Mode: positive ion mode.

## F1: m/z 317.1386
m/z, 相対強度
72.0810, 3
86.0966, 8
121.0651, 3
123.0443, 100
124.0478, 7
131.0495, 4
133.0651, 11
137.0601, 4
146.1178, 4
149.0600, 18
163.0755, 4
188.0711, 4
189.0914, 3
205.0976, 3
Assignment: Composition C18H21O5+; not identified further. tR 164 s.
Ranked candidates: OCC(Cc1ccc(O)c(O)c1)C(CO)Cc1ccc(O)c(O)c1 as [M+H-H2O]+: 0.24 | Oc1ccc(CC2COCC2Cc2ccc(O)c(O)c2)cc1O as [M+H]+ (in silico): 0.04 | none of these: 0.72
Fragment ions: 123.0443 = C7H7O2+ | 133.0651 = C9H9O+ | 137.0601 = C8H9O2+ | 149.0600 = C9H9O2+

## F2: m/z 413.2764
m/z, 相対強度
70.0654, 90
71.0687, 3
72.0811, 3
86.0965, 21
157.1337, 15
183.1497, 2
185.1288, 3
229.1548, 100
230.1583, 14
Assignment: Ion C20H37N4O5+, likely [M+H]+ of C20H36N4O5; structure open. tR 166 s.
Fragment ions: 70.0654 = C4H8N+ | 86.0965 = C5H12N+ | 157.1337 = C8H17N2O+ | 229.1548 = C11H21N2O3+

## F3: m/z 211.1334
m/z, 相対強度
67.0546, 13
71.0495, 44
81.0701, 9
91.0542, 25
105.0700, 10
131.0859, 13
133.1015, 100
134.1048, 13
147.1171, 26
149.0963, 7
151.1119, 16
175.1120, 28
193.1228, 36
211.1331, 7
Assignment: Composition C12H19O3+; not identified further. tR 160 s.
Fragment ions: 67.0546 = C5H7+ | 71.0495 = C4H7O+ | 81.0701 = C6H9+ | 91.0542 = C7H7+ | 105.0700 = C8H9+ | 131.0859 = C10H11+ (loss of C2H8O3) | 133.1015 = C10H13+ (loss of C2H6O3) | 147.1171 = C11H15+ (loss of CH2O2 + H2O) | 149.0963 = C10H13O+ (loss of C2H6O2) | 151.1119 = C10H15O+ (loss of C2H4O2) | 175.1120 = C12H15O+ (loss of 2 H2O) | 193.1228 = C12H17O2+ (loss of H2O) | 211.1331 = C12H19O3+ precursor

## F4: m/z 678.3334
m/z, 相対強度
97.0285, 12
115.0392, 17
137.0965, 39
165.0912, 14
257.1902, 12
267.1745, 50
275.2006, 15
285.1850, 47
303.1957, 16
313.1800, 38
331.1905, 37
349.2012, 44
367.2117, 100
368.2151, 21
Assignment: Ion C31H52NO15+, likely [M+NH4]+ of C31H48O15; structure open. tR 170 s.
Fragment ions: 97.0285 = C5H5O2+ | 115.0392 = C5H7O3+ | 137.0965 = C9H13O+ | 165.0912 = C10H13O2+ | 257.1902 = C18H25O+ | 267.1745 = C19H23O+ | 275.2006 = C18H27O2+ | 285.1850 = C19H25O2+ | 303.1957 = C19H27O3+ | 313.1800 = C20H25O3+ | 331.1905 = C20H27O4+ | 349.2012 = C20H29O5+ | 367.2117 = C20H31O6+

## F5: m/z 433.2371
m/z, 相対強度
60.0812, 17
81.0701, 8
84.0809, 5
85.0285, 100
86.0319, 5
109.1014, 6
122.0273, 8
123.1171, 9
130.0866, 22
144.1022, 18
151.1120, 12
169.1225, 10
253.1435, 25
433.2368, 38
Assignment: Ion C20H37N2O6S+, likely [M+H]+ of C20H36N2O6S; structure open. tR 167 s.
Ranked candidates for C20H36N2O6S [M+H]+: CCCCCC=CC(CC(=O)OC(CC(=O)[O-])C[N+](C)(C)C)SCC(N)C(=O)O (in silico): 0.14 | CCCCCC=CC(CC(=O)OC(CCC(=O)[O-])[N+](C)(C)C)SCC(N)C(=O)O (in silico): 0.03 | none of these: 0.83
Fragment ions: 60.0812 = C3H10N+ | 81.0701 = C6H9+ | 84.0809 = C5H10N+ | 85.0285 = C4H5O2+ | 109.1014 = C8H13+ | 122.0273 = C3H8NO2S+ | 123.1171 = C9H15+ | 130.0866 = C6H12NO2+ | 144.1022 = C7H14NO2+ | 151.1120 = C10H15O+ | 169.1225 = C10H17O2+ | 253.1435 = C14H21O4+ | 433.2368 = C20H37N2O6S+ precursor

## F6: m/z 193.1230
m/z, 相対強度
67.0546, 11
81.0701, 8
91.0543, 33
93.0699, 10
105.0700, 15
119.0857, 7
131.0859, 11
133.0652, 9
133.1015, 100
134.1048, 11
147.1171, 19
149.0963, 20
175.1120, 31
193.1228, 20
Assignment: Composition C12H17O2+; not identified further. Co-elutes with F3, which gives this ion as a fragment: possibly formed in the source. tR 159 s.
Fragment ions: 67.0546 = C5H7+ | 81.0701 = C6H9+ | 91.0543 = C7H7+ | 93.0699 = C7H9+ | 105.0700 = C8H9+ (loss of C4H8O2) | 119.0857 = C9H11+ (loss of C3H6O2) | 131.0859 = C10H11+ (loss of C2H6O2) | 133.0652 = C9H9O+ (loss of C3H8O) | 133.1015 = C10H13+ (loss of C2H4O2) | 147.1171 = C11H15+ (loss of CH2O2) | 149.0963 = C10H13O+ (loss of C2H4O) | 175.1120 = C12H15O+ (loss of H2O) | 193.1228 = C12H17O2+ precursor

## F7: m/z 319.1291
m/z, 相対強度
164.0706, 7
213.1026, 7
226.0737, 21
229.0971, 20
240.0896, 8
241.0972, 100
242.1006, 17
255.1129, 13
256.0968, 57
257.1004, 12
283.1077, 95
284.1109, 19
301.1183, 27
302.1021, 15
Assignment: Ion C16H19N2O5+, likely [M+H]+ of C16H18N2O5; structure open. tR 173 s.
Ranked candidates for C16H18N2O5 [M+H]+: C=CC1=C(C)C(=O)NC1(O)C=C1NC(=O)C(CCC(=O)O)=C1C: 0.19 | C=CC1=C(C)C(=O)NC1=CC1(O)NC(=O)C(CCC(=O)O)=C1C: 0.08 | C=CC1=C(C)C(O)(C=C2NC(=O)C(CCC(=O)O)=C2C)NC1=O: 0.06 | none of these: 0.67
Fragment ions: 164.0706 = C9H10NO2+ | 213.1026 = C13H13N2O+ | 226.0737 = C13H10N2O2+• | 229.0971 = C13H13N2O2+ (loss of C3H6O3) | 241.0972 = C14H13N2O2+ (loss of C2H6O3) | 255.1129 = C15H15N2O2+ (loss of CH2O2 + H2O) | 256.0968 = C15H14NO3+ (loss of CH5NO2) | 283.1077 = C16H15N2O3+ (loss of 2 H2O) | 301.1183 = C16H17N2O4+ (loss of H2O) | 302.1021 = C16H16NO5+ (loss of NH3)

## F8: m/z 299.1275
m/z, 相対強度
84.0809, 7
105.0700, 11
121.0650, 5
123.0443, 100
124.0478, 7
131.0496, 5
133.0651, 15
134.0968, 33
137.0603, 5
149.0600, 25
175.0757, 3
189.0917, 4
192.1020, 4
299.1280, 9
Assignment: Composition C18H19O4+; not identified further. tR 163 s.
Ranked candidates: 2',4'-Dihydroxy-3,7':4,8'-diepoxylign-7-ene, CC=Cc1ccc2c(c1)OC(c1ccc(O)cc1O)C(C)O2 as [M+H]+: 0.33 | OCC(Cc1ccc(O)c(O)c1)C(CO)Cc1ccc(O)c(O)c1 as [M+H-2H2O]+: 0.07 | none of these: 0.60
Fragment ions: 105.0700 = C8H9+ | 121.0650 = C8H9O+ | 123.0443 = C7H7O2+ | 131.0496 = C9H7O+ | 133.0651 = C9H9O+ | 137.0603 = C8H9O2+ | 149.0600 = C9H9O2+ | 299.1280 = C18H19O4+ precursor

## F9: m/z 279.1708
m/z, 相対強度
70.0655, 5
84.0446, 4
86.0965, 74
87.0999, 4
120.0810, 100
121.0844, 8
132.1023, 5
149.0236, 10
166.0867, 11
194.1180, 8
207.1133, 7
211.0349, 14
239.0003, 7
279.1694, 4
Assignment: Tentative: H-Leu-Phe-OH (C15H22N2O3, [M+H]+), OC(=O)C(Cc1ccccc1)NC(=O)C(N)CC(C)C, or a close isomer. Belongs to Organic acids and derivatives / Carboxylic acids and derivatives. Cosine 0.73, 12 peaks. tR 159 s.
Fragment ions: 70.0655 = C4H8N+ | 84.0446 = C4H6NO+ | 86.0965 = C5H12N+ | 120.0810 = C8H10N+ | 132.1023 = C6H14NO2+ | 149.0236 = C8H5O3+ | 166.0867 = C9H12NO2+ | 279.1694 = C15H23N2O3+ precursor

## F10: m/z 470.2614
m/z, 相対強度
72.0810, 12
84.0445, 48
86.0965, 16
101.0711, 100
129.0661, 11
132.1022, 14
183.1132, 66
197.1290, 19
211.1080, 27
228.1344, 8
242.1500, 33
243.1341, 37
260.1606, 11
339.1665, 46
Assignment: Ion C21H36N5O7+, likely [M+H]+ of C21H35N5O7; structure open. tR 169 s.
Fragment ions: 72.0810 = C4H10N+ | 84.0445 = C4H6NO+ | 86.0965 = C5H12N+ | 101.0711 = C4H9N2O+ | 129.0661 = C5H9N2O2+ | 132.1022 = C6H14NO2+ | 183.1132 = C9H15N2O2+ | 197.1290 = C10H17N2O2+ | 211.1080 = C10H15N2O3+ | 228.1344 = C10H18N3O3+ | 242.1500 = C11H20N3O3+ | 243.1341 = C11H19N2O4+ | 260.1606 = C11H22N3O4+ | 339.1665 = C15H23N4O5+

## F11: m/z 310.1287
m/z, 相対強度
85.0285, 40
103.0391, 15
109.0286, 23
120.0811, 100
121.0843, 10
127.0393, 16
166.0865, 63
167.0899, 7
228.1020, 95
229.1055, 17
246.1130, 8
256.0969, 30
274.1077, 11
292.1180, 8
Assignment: Ion C15H20NO6+, likely [M+H]+ of C15H19NO6; structure open. tR 169 s.
Ranked candidates for C15H19NO6 [M+H]+: CC(O)(CC(=O)O)CC(=O)NC(Cc1ccccc1)C(=O)O (in silico): 0.20 | none of these: 0.80
Fragment ions: 85.0285 = C4H5O2+ | 103.0391 = C4H7O3+ | 109.0286 = C6H5O2+ | 120.0811 = C8H10N+ | 127.0393 = C6H7O3+ | 166.0865 = C9H12NO2+ | 228.1020 = C14H14NO2+ (loss of CH6O4) | 246.1130 = C14H16NO3+ (loss of CH2O2 + H2O) | 256.0969 = C15H14NO3+ (loss of 3 H2O) | 274.1077 = C15H16NO4+ (loss of 2 H2O) | 292.1180 = C15H18NO5+ (loss of H2O)

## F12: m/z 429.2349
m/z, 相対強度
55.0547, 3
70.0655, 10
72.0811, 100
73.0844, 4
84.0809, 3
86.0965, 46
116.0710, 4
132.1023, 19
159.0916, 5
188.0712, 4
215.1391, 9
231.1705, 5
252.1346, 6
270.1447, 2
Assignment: Composition C19H33N4O7+; not identified further. tR 161 s.
Fragment ions: 70.0655 = C4H8N+ | 72.0811 = C4H10N+ | 86.0965 = C5H12N+ | 116.0710 = C5H10NO2+ | 132.1023 = C6H14NO2+ | 159.0916 = C10H11N2+ | 188.0712 = C11H10NO2+ | 215.1391 = C10H19N2O3+ | 231.1705 = C11H23N2O3+ | 252.1346 = C12H18N3O3+

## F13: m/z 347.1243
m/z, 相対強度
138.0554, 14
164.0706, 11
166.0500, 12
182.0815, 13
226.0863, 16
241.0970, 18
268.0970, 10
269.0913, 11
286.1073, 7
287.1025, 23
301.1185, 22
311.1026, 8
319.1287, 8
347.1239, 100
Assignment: Ion C17H19N2O6+, likely [M+H]+ of C17H18N2O6; structure open. tR 166 s.
Fragment ions: 138.0554 = C7H8NO2+ | 164.0706 = C9H10NO2+ | 166.0500 = C8H8NO3+ | 182.0815 = C9H12NO3+ | 226.0863 = C14H12NO2+ | 241.0970 = C14H13N2O2+ | 268.0970 = C16H14NO3+ (loss of CH5NO3) | 286.1073 = C16H16NO4+ (loss of CH3NO2) | 287.1025 = C15H15N2O4+ (loss of C2H4O2) | 301.1185 = C16H17N2O4+ (loss of CH2O2) | 311.1026 = C17H15N2O4+ (loss of 2 H2O) | 319.1287 = C16H19N2O5+ (loss of CO) | 347.1239 = C17H19N2O6+ precursor

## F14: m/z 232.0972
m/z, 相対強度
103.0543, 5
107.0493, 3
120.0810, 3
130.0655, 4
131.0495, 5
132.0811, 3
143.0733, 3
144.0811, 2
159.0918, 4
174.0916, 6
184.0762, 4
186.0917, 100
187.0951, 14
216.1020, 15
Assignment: Composition C13H14NO3+; not identified further. Likely class: Carboxylic acids and derivatives. tR 165 s.
Ranked candidates for C13H13NO3 [M+H]+: 2-(furan-2-ylamino)-3-phenylpropanoic acid, O=C(O)C(Cc1ccccc1)Nc1ccco1: 0.08 | O=C(O)C(Cc1ccccc1)N1CC=CC1=O (in silico): 0.04 | none of these: 0.88
Fragment ions: 103.0543 = C8H7+ | 131.0495 = C9H7O+ | 174.0916 = C11H12NO+ (loss of C2H2O2) | 186.0917 = C12H12NO+ (loss of CH2O2)

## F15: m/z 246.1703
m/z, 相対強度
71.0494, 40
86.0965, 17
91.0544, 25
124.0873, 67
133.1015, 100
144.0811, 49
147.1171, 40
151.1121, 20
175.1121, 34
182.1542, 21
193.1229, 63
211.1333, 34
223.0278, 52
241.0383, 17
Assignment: Composition C12H24NO4+; not identified further. tR 161 s.
Fragment ions: 71.0494 = C4H7O+ | 91.0544 = C7H7+ | 133.1015 = C10H13+ | 147.1171 = C11H15+ (loss of CH9NO4) | 151.1121 = C10H15O+ (loss of C2H9NO3) | 175.1121 = C12H15O+ (loss of H9NO3) | 182.1542 = C11H20NO+ (loss of CH2O2 + H2O) | 193.1229 = C12H17O2+ (loss of 2 H2O + NH3) | 211.1333 = C12H19O3+ (loss of H2O + NH3)

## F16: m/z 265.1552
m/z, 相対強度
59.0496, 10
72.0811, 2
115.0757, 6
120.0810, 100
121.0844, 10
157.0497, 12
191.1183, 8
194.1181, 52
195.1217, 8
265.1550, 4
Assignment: Ion formula probably C14H21N2O3+. tR 165 s.
Fragment ions: 59.0496 = C3H7O+ | 115.0757 = C6H11O2+ | 120.0810 = C8H10N+ | 191.1183 = C11H15N2O+ (loss of C3H6O2) | 194.1181 = C11H16NO2+ (loss of C3H5NO) | 265.1550 = C14H21N2O3+ precursor

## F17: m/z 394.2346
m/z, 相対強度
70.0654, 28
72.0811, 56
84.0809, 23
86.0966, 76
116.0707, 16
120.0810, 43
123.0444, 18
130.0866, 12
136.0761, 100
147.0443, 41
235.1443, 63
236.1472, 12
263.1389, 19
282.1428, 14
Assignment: Ion C20H32N3O5+, likely [M+H]+ of C20H31N3O5; structure open. tR 158 s.
Fragment ions: 70.0654 = C4H8N+ | 72.0811 = C4H10N+ | 84.0809 = C5H10N+ | 86.0966 = C5H12N+ | 116.0707 = C5H10NO2+ | 120.0810 = C8H10N+ | 123.0444 = C7H7O2+ | 130.0866 = C6H12NO2+ | 136.0761 = C8H10NO+ | 147.0443 = C9H7O2+ | 235.1443 = C13H19N2O2+ | 263.1389 = C14H19N2O3+

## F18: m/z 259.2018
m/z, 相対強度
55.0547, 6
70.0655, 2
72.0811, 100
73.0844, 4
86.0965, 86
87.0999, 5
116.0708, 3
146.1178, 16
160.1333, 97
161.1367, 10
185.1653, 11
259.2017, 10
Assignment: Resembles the [M+H]+ spectrum of H-Leu-Ile-OH (CCC(C)C(NC(=O)C(N)CC(C)C)C(=O)O, m/z 245.1860); the precursor differs by +CH2. That gives C13H26N2O3 ([M+H]+). Reads as one more CH2 (methylated form or homolog). The link is tentative. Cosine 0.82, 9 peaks. tR 173 s.
Fragment ions: 55.0547 = C4H7+ | 70.0655 = C4H8N+ | 72.0811 = C4H10N+ | 86.0965 = C5H12N+ | 116.0708 = C5H10NO2+ | 146.1178 = C7H16NO2+ | 160.1333 = C8H18NO2+ (loss of C5H9NO) | 185.1653 = C10H21N2O+ (loss of C3H6O2) | 259.2017 = C13H27N2O3+ precursor

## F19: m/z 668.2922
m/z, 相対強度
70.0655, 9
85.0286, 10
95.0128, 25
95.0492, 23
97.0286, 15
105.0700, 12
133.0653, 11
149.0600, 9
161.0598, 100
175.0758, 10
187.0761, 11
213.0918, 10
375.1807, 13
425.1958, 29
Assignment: Ion C32H46NO14+, likely [M+NH4]+ of C32H42O14; structure open. tR 167 s.
Ranked candidates for C32H42O14 [M+NH4]+: CC1(C)OC2CC(=O)OCC23C1CC(=O)C1(C)C3CCC(C)(C(OC2OC(CO)C(O)C(O)C2O)c2ccoc2)C12OC2C(=O)O: 0.47 | Ichangin 4-glucoside, CC(C)(O)C1CC(=O)C2(C)C(CCC3(C)C(c4ccoc4)OC(=O)C4OC432)C12COC(=O)CC2OC1OC(CO)C(O)C(O)C1O: 0.08 | CC(C)(OC1OC(CO)C(O)C(O)C1O)C1CC(=O)C2(C)C(CCC3(C)C(c4ccoc4)OC(=O)C4OC432)C12COC(=O)CC2O: 0.03 | none of these: 0.42
Fragment ions: 85.0286 = C4H5O2+ | 95.0128 = C5H3O2+ | 95.0492 = C6H7O+ | 97.0286 = C5H5O2+ | 105.0700 = C8H9+ | 133.0653 = C9H9O+ | 149.0600 = C9H9O2+ | 161.0598 = C10H9O2+ | 175.0758 = C11H11O2+ | 187.0761 = C12H11O2+ | 213.0918 = C14H13O2+ | 375.1807 = C21H27O6+ | 425.1958 = C25H29O6+

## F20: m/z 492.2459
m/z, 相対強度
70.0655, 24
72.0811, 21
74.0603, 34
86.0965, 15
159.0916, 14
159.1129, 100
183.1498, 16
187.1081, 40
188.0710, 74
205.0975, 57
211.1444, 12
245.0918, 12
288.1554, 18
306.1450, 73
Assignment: Ion C23H34N5O7+, likely [M+H]+ of C23H33N5O7; structure open. tR 158 s.
Ranked candidates for C23H33N5O7 [M+H]+: CC(C)C(NC(=O)C(N)CO)C(=O)NC(C(=O)NC(Cc1c[nH]c2ccccc12)C(=O)O)C(C)O (in silico): 0.21 | none of these: 0.79
Fragment ions: 70.0655 = C4H8N+ | 72.0811 = C4H10N+ | 74.0603 = C3H8NO+ | 86.0965 = C5H12N+ | 159.0916 = C10H11N2+ | 159.1129 = C7H15N2O2+ | 183.1498 = C10H19N2O+ | 187.1081 = C8H15N2O3+ | 188.0710 = C11H10NO2+ | 205.0975 = C11H13N2O2+ | 211.1444 = C11H19N2O2+ | 245.0918 = C13H13N2O3+ | 288.1554 = C12H22N3O5+ | 306.1450 = C15H20N3O4+
